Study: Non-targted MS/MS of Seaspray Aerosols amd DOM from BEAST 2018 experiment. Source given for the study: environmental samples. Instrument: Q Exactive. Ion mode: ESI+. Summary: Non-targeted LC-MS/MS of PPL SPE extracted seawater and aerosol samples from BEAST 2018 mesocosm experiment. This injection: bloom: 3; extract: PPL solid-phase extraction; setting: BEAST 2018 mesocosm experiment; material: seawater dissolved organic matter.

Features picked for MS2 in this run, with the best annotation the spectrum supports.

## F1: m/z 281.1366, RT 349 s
strong (>30%): 151.1108 [C10H15O+] 175.1108 [C12H15O+] 203.1055 [C13H15O2+] 217.1209 [C14H17O2+] 221.1154 [C13H17O3+] 263.1265 [C15H19O4+] 281.1360 [C15H21O5+ (precursor)]
medium (5-30%): 107.0848 [C8H11+] 135.0795 [C9H11O+] 161.0953 [C11H13O+] 179.0694 [C10H11O3+] 189.0898 [C12H13O2+] 235.1305 [C14H19O3+] 249.1094
The ion is C15H21O5+. Confidence 1.00.

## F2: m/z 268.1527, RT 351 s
strong (>30%): 250.1423 [C14H20NO3+]
medium (5-30%): 152.0696 [C8H10NO2+] 176.1058 [C11H14NO+] 190.1214 [C12H16NO+] 200.1055 [C13H14NO+] 218.1162 [C13H16NO2+] 268.1525 [C14H22NO4+ (precursor)]
weak (<5%): 147.0797 [C10H11O+] 149.0953 162.0899 220.0263 236.1261 [C13H18NO3+]
The ion is C14H22NO4+. Confidence 1.00.

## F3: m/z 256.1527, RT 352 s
strong (>30%): 85.0279 [C4H5O2+] 125.0952 [C8H13O+] 137.0952 [C9H13O+] 179.1054 [C11H15O2+] 221.1159 [C13H17O3+] 239.1263 [C13H19O4+]
medium (5-30%): 95.0849 [C7H11+] 97.0642 [C6H9O+] 107.0848 [C8H11+] 139.0744 [C8H11O2+] 161.0950 [C11H13O+] 163.0743 [C10H11O2+] 197.1159 [C11H17O3+] 203.1051 [C13H15O2+]
The ion is C13H22NO4+. Confidence 1.00.

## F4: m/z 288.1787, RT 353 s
strong (>30%): 114.0907 [C6H12NO+] 224.1268 [C12H18NO3+] 256.1528 [C13H22NO4+]
medium (5-30%): 96.0802 [C6H10N+] 111.0433 [C6H7O2+] 129.0901 [C7H13O2+] 146.1166 [C7H16NO2+] 178.1214 [C11H16NO+] 206.1163 [C12H16NO2+] 228.1581 [C12H22NO3+] 288.1791 [C14H26NO5+ (precursor)]
weak (<5%): 115.0746 [C6H11O2+] 129.0537 [C6H9O3+] 180.1374
Likely formula C14H25NO5 ([M+H]+, ion C14H26NO5+). Confidence 1.00.
Ranked candidates for C14H25NO5 [M+H]+: 0.10 COC(=O)CCCCCNC(=O)CCCCCC(=O)O (in silico); 0.05 COC(=O)CCCCCNC(=O)CCCCC(=O)OC (in silico); 0.85 none of these

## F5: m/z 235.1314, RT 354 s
strong (>30%): 123.0796 [C8H11O+] 138.1030 175.1103 [C12H15O+] 189.1261 [C13H17O+] 235.1305 [C14H19O3+ (precursor)]
medium (5-30%): 119.0847 [C9H11+] 133.1003 [C10H13+] 147.1158 [C11H15+] 151.0745 [C9H11O2+] 161.0952 [C11H13O+] 175.0742 [C11H11O2+] 189.0899 [C12H13O2+] 217.0848 217.1208 [C14H17O2+]
Likely formula C14H18O3 ([M+H]+, ion C14H19O3+). Confidence 0.78.

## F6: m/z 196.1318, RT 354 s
strong (>30%): 178.1214 [C11H16NO+] 196.1319 [C11H18NO2+ (precursor)]
medium (5-30%): 113.9629 131.9734 150.0902 [C9H12NO+]
weak (<5%): 105.0693 107.0848 122.0954 133.0637 150.1264 152.1060 154.9888
The ion is C11H18NO2+. Confidence 1.00.

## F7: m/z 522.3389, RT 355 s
strong (>30%): 110.0957 [C7H12N+] 522.3392 [C29H48NO7+ (precursor)]
medium (5-30%): 416.3130 [C26H42NO3+] 434.3237 [C26H44NO4+] 504.3288 [C29H46NO6+]
weak (<5%): 81.0331 81.0696 82.0648 93.0694 [C7H9+] 95.0851 105.0692 109.0642 150.1266 486.3191 [C29H44NO5+]
The ion is C29H48NO7+. Confidence 0.99.

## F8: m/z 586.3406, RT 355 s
strong (>30%): 86.0960 [C5H12N+] 133.1001 [C10H13+] 163.0702 [C5H11N2O4+] 183.1480 [C10H19N2O+] 236.1998 [C15H26NO+] 254.2099 [C15H28NO2+] 264.1945 [C16H26NO2+] 282.2046 [C16H28NO3+] 287.1332 [C11H19N4O5+] 305.1439 [C11H21N4O6+] 398.2609 540.3351 [C26H46N5O7+] 550.3221 568.3308 [C27H46N5O8+]
Likely formula C27H47N5O9 ([M+H]+, ion C27H48N5O9+). Confidence 0.99.

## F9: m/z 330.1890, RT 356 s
strong (>30%): 267.1574 [C15H23O4+]
medium (5-30%): 89.0592 [C4H9O2+] 133.0850 [C6H13O3+] 135.0795 [C9H11O+]
weak (<5%): 161.0950 [C11H13O+] 229.1808 295.1518
The ion is C16H28NO6+. Confidence 0.99.

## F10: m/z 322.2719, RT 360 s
strong (>30%): 84.0804 [C5H10N+] 85.0643 [C5H9O+] 118.0855 [C5H12NO2+] 130.0854 [C6H12NO2+] 184.1320 [C10H18NO2+] 252.1944 [C15H26NO2+] 254.2097 [C15H28NO2+] 304.1531 322.2724 [C20H36NO2+ (precursor)]
medium (5-30%): 101.0592 [C5H9O2+] 186.1479 [C10H20NO2+] 198.1479 [C11H20NO2+] 262.1419 304.2224
The ion is C20H36NO2+. Confidence 1.00.

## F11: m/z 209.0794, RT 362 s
strong (>30%): 107.0484 [C7H7O+] 111.0797 [C7H11O+] 149.0588 [C9H9O2+] 149.0951 153.0900 [C9H13O2+] 209.0795 [C11H13O4+ (precursor)]
medium (5-30%): 84.9593 107.0848 [C8H11+] 121.0640 [C8H9O+] 121.1004 [C9H13+] 135.0795 [C9H11O+] 145.1003 163.1107 191.1054
The ion is C11H13O4+. Confidence 1.00.

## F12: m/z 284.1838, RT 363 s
strong (>30%): 221.1160 [C13H17O3+] 239.1264 [C13H19O4+]
medium (5-30%): 83.0487 [C5H7O+] 125.0953 [C8H13O+] 137.0953 [C9H13O+] 161.0951 163.0741 179.1055 [C11H15O2+] 183.1005 [C10H15O3+] 197.1158 [C11H17O3+] 224.1353 266.1450 266.1738 [C15H24NO3+] 284.1833 [C15H26NO4+ (precursor)]
The ion is best explained as C15H26NO4+.

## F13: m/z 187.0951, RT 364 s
strong (>30%): 85.0643 [C5H9O+] 95.0485 [C6H7O+] 123.0431 [C7H7O2+] 127.0744 [C7H11O2+]
medium (5-30%): 79.0538 [C6H7+] 141.0535 [C7H9O3+] 155.0691 [C8H11O3+] 173.0796 [C8H13O4+]
weak (<5%): 109.0640 113.0589
The ion is C9H15O4+. Confidence 1.00.

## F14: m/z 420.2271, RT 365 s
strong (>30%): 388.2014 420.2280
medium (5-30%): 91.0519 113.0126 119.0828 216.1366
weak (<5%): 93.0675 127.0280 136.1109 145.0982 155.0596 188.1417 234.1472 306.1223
Unassigned.

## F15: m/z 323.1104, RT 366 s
strong (>30%): 235.0585 [C12H11O5+] 259.0583 [C14H11O5+] 277.0688 [C14H13O6+]
medium (5-30%): 109.1004 [C8H13+] 149.0587 [C9H9O2+] 175.0377 [C10H7O3+] 189.0532 [C11H9O3+] 217.0481 [C12H9O4+] 223.0586 [C11H11O5+] 231.0639 [C13H11O4+] 235.1311 [C14H19O3+] 249.0740 [C13H13O5+] 291.0842 [C15H15O6+] 309.0947 [C15H17O7+]
The ion is C16H19O7+. Confidence 1.00.

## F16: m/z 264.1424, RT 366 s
strong (>30%): 85.0643 [C5H9O+] 123.0432 [C7H7O2+] 127.0745 [C7H11O2+] 155.0692 [C8H11O3+] 173.0798 [C8H13O4+] 187.0953 [C9H15O4+]
medium (5-30%): 95.0485 [C6H7O+] 141.0537 [C7H9O3+]
weak (<5%): 79.0539 [C6H7+] 109.0642
The ion is C11H22NO6+. Confidence 1.00.

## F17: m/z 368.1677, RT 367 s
strong (>30%): 259.0586 277.0689 291.0846 [C15H15O6+] 309.0948 [C15H17O7+] 323.1110 [C16H19O7+]
medium (5-30%): 109.1008 [C8H13+] 217.0484 235.0588 [C12H11O5+] 315.1568 333.1303 [C18H21O6+] 333.1679 351.1400 351.1794 368.1713 [C18H26NO7+ (precursor)]
The ion is C18H26NO7+. This ion alone may not settle the call. Confidence 0.94.

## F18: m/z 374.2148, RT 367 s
strong (>30%): 311.1833 [C17H27O5+]
medium (5-30%): 89.0592 [C4H9O2+] 135.0795 [C9H11O+] 161.0950 [C11H13O+] 339.1781 [C18H27O6+]
weak (<5%): 87.0437 121.0639 133.0851 [C6H13O3+] 177.1115 [C8H17O4+] 187.1108 205.1211 [C13H17O2+] 207.0999 223.1314 [C13H19O3+] 357.1886 [C18H29O7+]
Likely formula C18H28O7 ([M+NH4]+, ion C18H32NO7+). Confidence 0.98.

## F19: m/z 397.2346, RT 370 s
strong (>30%): 397.2346 [C25H33O4+ (precursor)]
medium (5-30%): 81.0696 [C6H9+] 119.0848 [C9H11+] 121.1006 [C9H13+] 131.0847 [C10H11+] 145.1002 [C11H13+] 147.0791 [C10H11O+] 151.0744 [C9H11O2+] 157.1004 [C12H13+] 159.0795 [C11H11O+] 165.0899 [C10H13O2+] 171.1157 [C13H15+] 199.1107 [C14H15O+] 217.1203 [C14H17O2+]
The ion is C25H33O4+. Confidence 1.00.

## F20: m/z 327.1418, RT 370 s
strong (>30%): 181.0847 [C10H13O3+] 197.0795 [C10H13O4+] 199.0740 [C13H11O2+] 217.0845 [C13H13O3+] 231.1001 [C14H15O3+] 249.1104 [C14H17O4+] 263.1260 [C15H19O4+] 291.1208 [C16H19O5+]
medium (5-30%): 125.0588 [C7H9O2+] 189.0896 [C12H13O2+] 195.1001 [C11H15O3+] 203.1052 [C13H15O2+] 221.1156 [C13H17O3+] 259.0948 [C15H15O4+]
Likely formula C16H22O7 ([M+H]+, ion C16H23O7+). Confidence 0.97.
Ranked candidates for C16H22O7 [M+H]+: 0.13 COC1=C(OC)C(=O)C(CCC(C)(O)CCC(=O)O)=C(C)C1=O (in silico); 0.04 Boletunone A, COCC1=CCC2(C)C(O)C3C(C)COC(=O)C3OC2(O)C1=O; 0.83 none of these

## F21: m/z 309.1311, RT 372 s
strong (>30%): 181.0847 [C10H13O3+] 189.0898 [C12H13O2+] 197.0794 [C10H13O4+] 199.0741 [C13H11O2+] 203.1053 [C13H15O2+] 217.0849 [C13H13O3+] 221.1158 [C13H17O3+] 231.1003 [C14H15O3+] 245.1516 249.1102 [C14H17O4+] 263.1262 [C15H19O4+] 291.1208 [C16H19O5+] 291.1571 309.1299 [C16H21O6+ (precursor)]
The ion is C16H21O6+. Confidence 1.00.

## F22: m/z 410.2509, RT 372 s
strong (>30%): 231.1366 [C15H19O2+] 259.1313 291.1572 [C17H23O4+]
medium (5-30%): 177.0897 [C11H13O2+] 189.1260 [C13H17O+] 213.1261 [C15H17O+] 215.1420 [C15H19O+] 217.1211 [C14H17O2+] 241.1208 263.1620 [C16H23O3+] 277.1416 [C16H21O4+] 378.2252 [C21H32NO5+] 392.2415 [C22H34NO5+]
weak (<5%): 249.1470 [C15H21O3+]
The ion is C22H36NO6+. Confidence 0.98.

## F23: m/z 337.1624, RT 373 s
strong (>30%): 273.1469 [C17H21O3+] 319.1520 [C18H23O5+] 337.1611 [C18H25O6+ (precursor)]
medium (5-30%): 109.0641 [C7H9O+] 131.0841 [C10H11+] 145.1001 [C11H13+] 149.0951 [C10H13O+] 213.1261 [C15H17O+] 217.1205 [C14H17O2+] 255.1363 [C17H19O2+] 259.1303 [C16H19O3+] 291.1573 [C17H23O4+] 301.1420 [C18H21O4+] 319.1139
The ion is C18H25O6+. Confidence 0.99.

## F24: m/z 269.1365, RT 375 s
strong (>30%): 177.0899 [C11H13O2+] 209.1159 [C12H17O3+] 237.1106 [C13H17O4+]
medium (5-30%): 95.0485 [C6H7O+] 125.0589 [C7H9O2+] 127.0745 [C7H11O2+] 135.0796 [C9H11O+] 149.0952 [C10H13O+] 163.0744 [C10H11O2+] 191.1054 [C12H15O2+] 205.0846 [C12H13O3+] 205.1207 [C13H17O2+] 233.1156 [C14H17O3+] 251.1260 [C14H19O4+]
Likely formula C14H20O5 ([M+H]+, ion C14H21O5+). Confidence 0.94.

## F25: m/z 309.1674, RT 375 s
strong (>30%): 127.0745 [C7H11O2+] 135.0795 [C9H11O+] 161.0950 [C11H13O+] 223.1314 [C13H19O3+] 309.1674 [C17H25O5+ (precursor)]
medium (5-30%): 83.0488 [C5H7O+] 89.0591 121.0641 [C8H9O+] 147.0429 [C9H7O2+] 195.1001 [C11H15O3+] 203.1052 [C13H15O2+] 231.1006 [C14H15O3+] 265.1417 [C15H21O4+] 291.1569 [C17H23O4+]
Ion formula probably C17H25O5+. Confidence 0.84.

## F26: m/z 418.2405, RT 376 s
strong (>30%): 89.0592 [C4H9O2+] 161.0951 [C11H13O+] 355.2094 [C19H31O6+]
medium (5-30%): 121.0639 [C8H9O+] 133.0851 [C6H13O3+] 135.0795 [C9H11O+] 205.1210 [C13H17O2+] 207.1004 [C12H15O3+] 249.1469 267.1577 [C15H23O4+] 295.1519 383.2045 [C20H31O7+] 401.2146 [C20H33O8+]
weak (<5%): 223.1315 [C13H19O3+]
Likely formula C20H32O8 ([M+NH4]+, ion C20H36NO8+). Confidence 0.98.

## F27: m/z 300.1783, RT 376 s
strong (>30%): 223.1314 [C13H19O3+] 265.1417 [C15H21O4+] 283.1521 [C15H23O5+]
medium (5-30%): 107.0848 [C8H11+] 113.0589 [C6H9O2+] 125.0953 [C8H13O+] 181.0847 [C10H13O3+] 181.1207 [C11H17O2+] 205.1209 [C13H17O2+] 207.1001 [C12H15O3+] 225.1107 [C12H17O4+] 247.1311 [C15H19O3+]
weak (<5%): 111.0797 [C7H11O+] 123.0796 [C8H11O+]
Likely formula C15H22O5 ([M+NH4]+, ion C15H26NO5+). Confidence 0.99.

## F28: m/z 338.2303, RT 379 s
strong (>30%): 82.0648 [C5H8N+] 94.0646 [C6H8N+] 207.1371 [C13H19O2+] 221.1520 [C14H21O2+] 290.2097 [C18H28NO2+] 302.2099 [C19H28NO2+]
medium (5-30%): 95.0485 [C6H7O+] 112.0750 [C6H10NO+] 137.0587 [C8H9O2+] 190.1201 209.1521 [C13H21O2+] 303.1577 320.2195 [C19H30NO3+] 321.1681
Likely formula C19H31NO4 ([M+H]+, ion C19H32NO4+). Confidence 0.83.

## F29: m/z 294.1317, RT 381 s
strong (>30%): 122.0592 [C7H8NO+] 192.1006 [C11H14NO2+]
medium (5-30%): 94.0645 [C6H8N+] 124.0750 [C7H10NO+] 136.0749 [C8H10NO+] 164.0695 [C9H10NO2+] 190.0849 [C11H12NO2+] 206.1160 [C12H16NO2+] 210.1115 [C11H16NO3+] 230.1161 [C14H16NO2+] 232.1315 [C14H18NO2+] 248.1267 [C14H18NO3+] 266.1371 [C14H20NO4+] 294.1325 [C15H20NO5+ (precursor)]
The ion is C15H20NO5+. Confidence 1.00.

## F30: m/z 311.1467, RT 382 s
strong (>30%): 105.0693 [C8H9+] 107.0848 [C8H11+] 123.0792 [C8H11O+] 149.0954 [C10H13O+] 173.0945 [C12H13O+] 187.1105 [C13H15O+] 191.1054 [C12H15O2+] 193.1574 [C13H21O+] 205.1213 [C13H17O2+] 215.1057 [C14H15O2+] 233.1156 [C14H17O3+] 265.1414 [C15H21O4+] 293.1364 [C16H21O5+] 311.1454 [C16H23O6+ (precursor)]
Likely formula C16H22O6 ([M+H]+, ion C16H23O6+). Confidence 0.93.
